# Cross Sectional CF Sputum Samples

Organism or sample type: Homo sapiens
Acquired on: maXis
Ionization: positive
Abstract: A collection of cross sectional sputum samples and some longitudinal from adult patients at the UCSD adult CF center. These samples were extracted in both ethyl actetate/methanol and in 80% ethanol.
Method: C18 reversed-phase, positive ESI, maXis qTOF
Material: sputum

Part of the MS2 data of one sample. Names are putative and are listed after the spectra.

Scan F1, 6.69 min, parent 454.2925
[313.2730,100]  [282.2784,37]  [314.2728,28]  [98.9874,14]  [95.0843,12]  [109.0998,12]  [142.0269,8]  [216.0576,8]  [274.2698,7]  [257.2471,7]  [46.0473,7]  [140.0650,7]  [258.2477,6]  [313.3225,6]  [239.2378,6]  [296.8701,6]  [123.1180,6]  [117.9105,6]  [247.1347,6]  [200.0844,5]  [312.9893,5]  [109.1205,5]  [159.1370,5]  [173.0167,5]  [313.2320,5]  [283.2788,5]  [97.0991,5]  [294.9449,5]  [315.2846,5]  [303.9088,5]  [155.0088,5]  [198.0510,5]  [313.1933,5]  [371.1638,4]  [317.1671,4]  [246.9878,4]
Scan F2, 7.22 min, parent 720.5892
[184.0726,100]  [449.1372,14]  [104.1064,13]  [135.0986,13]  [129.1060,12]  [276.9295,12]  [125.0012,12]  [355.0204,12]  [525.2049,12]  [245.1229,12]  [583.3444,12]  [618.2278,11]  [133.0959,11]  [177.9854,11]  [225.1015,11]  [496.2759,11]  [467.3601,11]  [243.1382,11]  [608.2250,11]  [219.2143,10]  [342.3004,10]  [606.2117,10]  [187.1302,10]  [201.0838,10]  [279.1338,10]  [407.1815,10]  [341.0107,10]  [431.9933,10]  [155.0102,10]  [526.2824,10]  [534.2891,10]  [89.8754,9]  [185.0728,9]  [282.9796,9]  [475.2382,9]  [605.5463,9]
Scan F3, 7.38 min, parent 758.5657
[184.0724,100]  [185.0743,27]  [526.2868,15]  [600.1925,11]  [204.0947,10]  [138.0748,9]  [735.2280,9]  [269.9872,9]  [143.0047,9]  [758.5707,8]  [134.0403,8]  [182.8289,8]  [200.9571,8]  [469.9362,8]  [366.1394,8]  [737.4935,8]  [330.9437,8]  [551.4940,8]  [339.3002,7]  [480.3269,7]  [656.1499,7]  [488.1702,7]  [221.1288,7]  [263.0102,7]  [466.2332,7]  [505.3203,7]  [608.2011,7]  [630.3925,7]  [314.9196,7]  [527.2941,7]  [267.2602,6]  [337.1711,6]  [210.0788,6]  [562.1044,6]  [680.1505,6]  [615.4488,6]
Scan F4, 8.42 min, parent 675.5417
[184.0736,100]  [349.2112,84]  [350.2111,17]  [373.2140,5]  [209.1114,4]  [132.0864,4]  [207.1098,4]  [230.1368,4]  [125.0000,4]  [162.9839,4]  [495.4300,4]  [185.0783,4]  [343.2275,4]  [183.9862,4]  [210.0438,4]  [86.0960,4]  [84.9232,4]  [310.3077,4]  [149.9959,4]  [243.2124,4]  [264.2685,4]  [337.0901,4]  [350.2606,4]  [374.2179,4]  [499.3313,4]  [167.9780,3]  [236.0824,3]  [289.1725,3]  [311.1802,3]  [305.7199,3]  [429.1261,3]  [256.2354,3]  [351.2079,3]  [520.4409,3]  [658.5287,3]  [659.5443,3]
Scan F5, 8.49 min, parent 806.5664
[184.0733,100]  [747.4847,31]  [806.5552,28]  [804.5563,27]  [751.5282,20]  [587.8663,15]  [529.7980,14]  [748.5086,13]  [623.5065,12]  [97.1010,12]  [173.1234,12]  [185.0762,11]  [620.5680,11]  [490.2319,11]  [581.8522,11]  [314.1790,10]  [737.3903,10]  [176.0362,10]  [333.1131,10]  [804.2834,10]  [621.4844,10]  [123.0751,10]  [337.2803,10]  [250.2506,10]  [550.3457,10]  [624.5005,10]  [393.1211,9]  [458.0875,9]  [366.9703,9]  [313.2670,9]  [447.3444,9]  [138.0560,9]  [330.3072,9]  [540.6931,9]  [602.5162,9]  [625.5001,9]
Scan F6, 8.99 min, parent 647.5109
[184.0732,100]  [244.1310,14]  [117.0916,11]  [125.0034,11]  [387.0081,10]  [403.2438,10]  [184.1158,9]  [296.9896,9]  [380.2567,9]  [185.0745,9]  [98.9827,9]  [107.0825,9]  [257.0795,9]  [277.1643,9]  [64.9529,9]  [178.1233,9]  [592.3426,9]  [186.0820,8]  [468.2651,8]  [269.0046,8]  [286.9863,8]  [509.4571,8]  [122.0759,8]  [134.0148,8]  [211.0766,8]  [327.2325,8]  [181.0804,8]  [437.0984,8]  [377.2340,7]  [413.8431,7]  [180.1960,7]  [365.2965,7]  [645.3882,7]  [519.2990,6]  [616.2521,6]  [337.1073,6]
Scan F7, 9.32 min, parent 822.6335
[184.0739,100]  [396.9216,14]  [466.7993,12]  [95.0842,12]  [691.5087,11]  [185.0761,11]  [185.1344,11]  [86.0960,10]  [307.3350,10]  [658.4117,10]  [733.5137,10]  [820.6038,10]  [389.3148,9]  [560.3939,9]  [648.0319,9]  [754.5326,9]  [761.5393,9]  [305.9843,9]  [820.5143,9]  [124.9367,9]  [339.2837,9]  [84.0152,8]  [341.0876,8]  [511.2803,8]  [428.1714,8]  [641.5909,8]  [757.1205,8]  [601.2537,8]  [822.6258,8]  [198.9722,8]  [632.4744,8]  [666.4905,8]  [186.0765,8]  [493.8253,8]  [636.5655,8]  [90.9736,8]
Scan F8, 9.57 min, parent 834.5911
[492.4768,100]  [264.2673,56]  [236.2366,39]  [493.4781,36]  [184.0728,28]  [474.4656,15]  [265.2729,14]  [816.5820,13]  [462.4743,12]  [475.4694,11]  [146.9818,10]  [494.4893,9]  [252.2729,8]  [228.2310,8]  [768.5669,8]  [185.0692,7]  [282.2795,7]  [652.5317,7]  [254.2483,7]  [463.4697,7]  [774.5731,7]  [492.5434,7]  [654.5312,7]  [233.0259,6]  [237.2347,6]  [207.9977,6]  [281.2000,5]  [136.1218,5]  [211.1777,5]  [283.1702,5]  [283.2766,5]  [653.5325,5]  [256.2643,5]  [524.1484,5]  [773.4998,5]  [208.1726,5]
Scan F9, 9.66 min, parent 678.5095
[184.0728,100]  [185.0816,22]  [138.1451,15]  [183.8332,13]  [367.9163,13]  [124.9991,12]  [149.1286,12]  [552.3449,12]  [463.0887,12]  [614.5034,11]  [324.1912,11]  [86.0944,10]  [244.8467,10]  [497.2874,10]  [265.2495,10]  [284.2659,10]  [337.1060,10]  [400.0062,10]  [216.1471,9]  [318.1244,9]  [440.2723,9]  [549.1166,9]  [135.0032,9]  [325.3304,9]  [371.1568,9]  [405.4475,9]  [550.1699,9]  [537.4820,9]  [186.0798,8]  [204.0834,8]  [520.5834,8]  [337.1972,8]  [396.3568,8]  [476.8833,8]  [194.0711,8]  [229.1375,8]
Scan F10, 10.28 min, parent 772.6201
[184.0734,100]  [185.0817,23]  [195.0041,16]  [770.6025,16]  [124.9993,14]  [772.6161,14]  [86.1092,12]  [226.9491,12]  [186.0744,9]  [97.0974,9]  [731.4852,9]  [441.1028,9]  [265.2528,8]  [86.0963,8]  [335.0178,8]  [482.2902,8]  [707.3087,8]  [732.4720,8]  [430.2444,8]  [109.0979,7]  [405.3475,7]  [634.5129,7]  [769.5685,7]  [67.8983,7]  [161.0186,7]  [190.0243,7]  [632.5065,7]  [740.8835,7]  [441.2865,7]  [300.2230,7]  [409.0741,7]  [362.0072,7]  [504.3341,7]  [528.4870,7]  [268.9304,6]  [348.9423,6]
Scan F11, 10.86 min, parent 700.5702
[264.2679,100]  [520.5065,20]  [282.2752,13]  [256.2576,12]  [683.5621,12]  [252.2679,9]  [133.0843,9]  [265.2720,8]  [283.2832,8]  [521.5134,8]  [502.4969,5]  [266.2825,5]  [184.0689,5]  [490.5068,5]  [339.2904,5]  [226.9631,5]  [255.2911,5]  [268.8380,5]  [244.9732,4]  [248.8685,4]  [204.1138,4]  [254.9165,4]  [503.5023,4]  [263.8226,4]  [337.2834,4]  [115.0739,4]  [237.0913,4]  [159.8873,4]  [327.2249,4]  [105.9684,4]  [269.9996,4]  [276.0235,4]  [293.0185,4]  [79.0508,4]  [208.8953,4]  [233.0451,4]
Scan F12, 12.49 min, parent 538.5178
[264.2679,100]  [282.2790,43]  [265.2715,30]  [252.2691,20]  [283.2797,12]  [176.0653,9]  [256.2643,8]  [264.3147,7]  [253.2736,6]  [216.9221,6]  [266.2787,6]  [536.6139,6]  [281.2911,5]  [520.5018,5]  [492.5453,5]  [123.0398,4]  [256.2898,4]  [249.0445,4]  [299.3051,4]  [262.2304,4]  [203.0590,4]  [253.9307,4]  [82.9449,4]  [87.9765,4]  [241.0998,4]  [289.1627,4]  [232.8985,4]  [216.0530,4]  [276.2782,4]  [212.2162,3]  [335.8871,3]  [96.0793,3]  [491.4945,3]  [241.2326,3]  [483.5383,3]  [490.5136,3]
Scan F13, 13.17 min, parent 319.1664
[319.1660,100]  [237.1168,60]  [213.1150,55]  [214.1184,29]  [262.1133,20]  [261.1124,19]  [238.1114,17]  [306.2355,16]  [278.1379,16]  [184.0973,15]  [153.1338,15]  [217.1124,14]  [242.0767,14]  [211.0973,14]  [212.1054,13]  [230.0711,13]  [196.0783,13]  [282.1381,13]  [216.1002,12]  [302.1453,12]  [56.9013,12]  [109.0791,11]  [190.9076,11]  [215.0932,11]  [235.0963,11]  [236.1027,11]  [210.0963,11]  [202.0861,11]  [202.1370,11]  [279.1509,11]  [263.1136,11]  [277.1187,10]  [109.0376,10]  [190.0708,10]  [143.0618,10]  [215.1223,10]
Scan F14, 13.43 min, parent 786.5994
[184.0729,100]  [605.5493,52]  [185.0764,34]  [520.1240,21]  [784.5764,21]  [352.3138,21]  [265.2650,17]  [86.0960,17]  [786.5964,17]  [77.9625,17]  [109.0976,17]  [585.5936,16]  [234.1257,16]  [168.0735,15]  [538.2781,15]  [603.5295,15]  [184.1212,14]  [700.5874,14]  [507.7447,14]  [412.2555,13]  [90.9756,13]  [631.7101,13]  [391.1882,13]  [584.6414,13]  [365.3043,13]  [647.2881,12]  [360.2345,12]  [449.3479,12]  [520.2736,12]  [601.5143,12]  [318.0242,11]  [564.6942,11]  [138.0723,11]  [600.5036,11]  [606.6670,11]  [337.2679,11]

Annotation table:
F1 (454.2925): Level 3: LPE 16:0 | C21H44NO7P | [M+H]+.
Peak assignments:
- 313.2730 = C19H37O3+
- 282.2784 = C18H36NO+
- 257.2471 = C16H33O2+
- 239.2378 = C16H31O+
- 159.1370 = C9H19O2+
- 142.0269 = C2H9NO4P+
F2 (720.5892): Lipid: PC O-32:0 (C40H82NO7P, [M+H]+).
Peak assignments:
- 605.5463 = C39H73O4+
- 342.3004 = C20H40NO3+
- 279.1338 = C12H24O5P+
- 243.1382 = C16H19O2+
- 155.0102 = C3H8O5P+
- 104.1064 = C5H14NO+
F3 (758.5657): [M+H]+ of PC 34:2, C42H80NO8P (rule-based lipid annotation).
Peak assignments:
- 758.5707 = precursor
- 221.1288 = C10H22O3P+
F4 (675.5417): Level 3: SM 32:1;O2 | C37H75N2O6P | [M+H]+.
Peak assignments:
- 125.0000 = C2H6O4P+
F5 (806.5664): phosphatidylcholine; PC 38:6; C46H80NO8P; [M+H]+. Sum composition; the individual chains are not resolved.
Peak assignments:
- 751.5282 = C43H76O8P+ (C3H5N lost)
- 748.5086 = C43H73O8P+•
- 602.5162 = C38H68NO4+
- 447.3444 = C28H47O4+
- 333.1131 = C21H17O4+
- 138.0560 = C7H8NO2+
- 97.1010 = C7H13+
F6 (647.5109): [M+H]+ of SM 30:1;O2, C35H71N2O6P (rule-based lipid annotation).
Peak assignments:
- 380.2567 = C18H39NO5P+
- 327.2325 = C22H31O2+
- 244.1310 = C8H23NO5P+
- 211.0766 = C14H11O2+
- 178.1233 = C11H16NO+
- 117.0916 = C6H13O2+
- 107.0825 = C3H11N2O2+
F7 (822.6335): [M+H]+ of PC O-40:5, C48H88NO7P (rule-based lipid annotation). Only the total of carbons and double bonds is known.
Peak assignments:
- 691.5087 = C41H72O6P+
- 636.5655 = C36H79NO5P+
- 511.2803 = C27H44O7P+
- 307.3350 = C22H43+
- 86.0960 = C5H12N+
F8 (834.5911): C44H84NO13+; most likely C44H83NO13 as [M+H]+. No structure assigned. (p = 0.95).
Peak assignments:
- 816.5820 = C44H82NO12+ (H2O lost)
- 774.5731 = C42H80NO11+ (C2H4O2 lost)
- 768.5669 = C43H78NO10+ (CH6O3 lost)
- 654.5312 = C38H72NO7+
- 653.5325 = C39H73O7+
- 492.4768 = C32H62NO2+
- 474.4656 = C32H60NO+
- 283.1702 = C19H23O2+
- 282.2795 = C18H36NO+
- 264.2673 = C18H34N+
- 256.2643 = C16H34NO+
- 254.2483 = C16H32NO+
- 236.2366 = C16H30N+
- 228.2310 = C14H30NO+
F9 (678.5095): PC 28:0, C36H72NO8P, [M+H]+; phosphatidylcholine by its class-specific fragments.
Peak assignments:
- 405.4475 = C29H57+
- 324.1912 = C14H31NO5P+
- 185.0816 = C9H13O4+
- 124.9991 = C2H6O4P+
F10 (772.6201): ether phosphatidylcholine; PC O-36:2; C44H86NO7P; [M+H]+.
Peak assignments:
- 772.6161 = precursor
- 634.5129 = C35H73NO6P+
- 405.3475 = C23H50O3P+
- 265.2528 = C18H33O+
- 195.0041 = C5H8O6P+
- 185.0817 = C9H13O4+
- 124.9993 = C2H6O4P+
- 86.0963 = C5H12N+
F11 (700.5702): Lipid: HexCer 18:1;O2/16:0 (C40H77NO8, [M+H]+).
Peak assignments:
- 520.5065 = C34H66NO2+
- 502.4969 = C34H64NO+
- 339.2904 = C21H39O3+
- 266.2825 = C18H36N+
- 264.2679 = C18H34N+
- 252.2679 = C17H34N+
F12 (538.5178): Level 3: Cer 18:1;O2/16:0 | C34H67NO3 | [M+H]+.
Peak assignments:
- 282.2790 = C18H36NO+
- 264.2679 = C18H34N+
- 256.2643 = C16H34NO+
- 252.2691 = C17H34N+
F13 (319.1664): Not annotated.
F14 (786.5994): Fragments are those of a phosphatidylcholine. Mass fits PC 36:2, C44H84NO8P, as [M+H]+.
Peak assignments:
- 786.5964 = precursor
- 700.5874 = C44H78NO5+ (H7O3P lost)
- 605.5493 = C39H73O4+
- 585.5936 = C41H77O+
- 365.3043 = C23H41O3+
- 360.2345 = C25H30NO+
- 234.1257 = C10H21NO3P+
- 86.0960 = C5H12N+
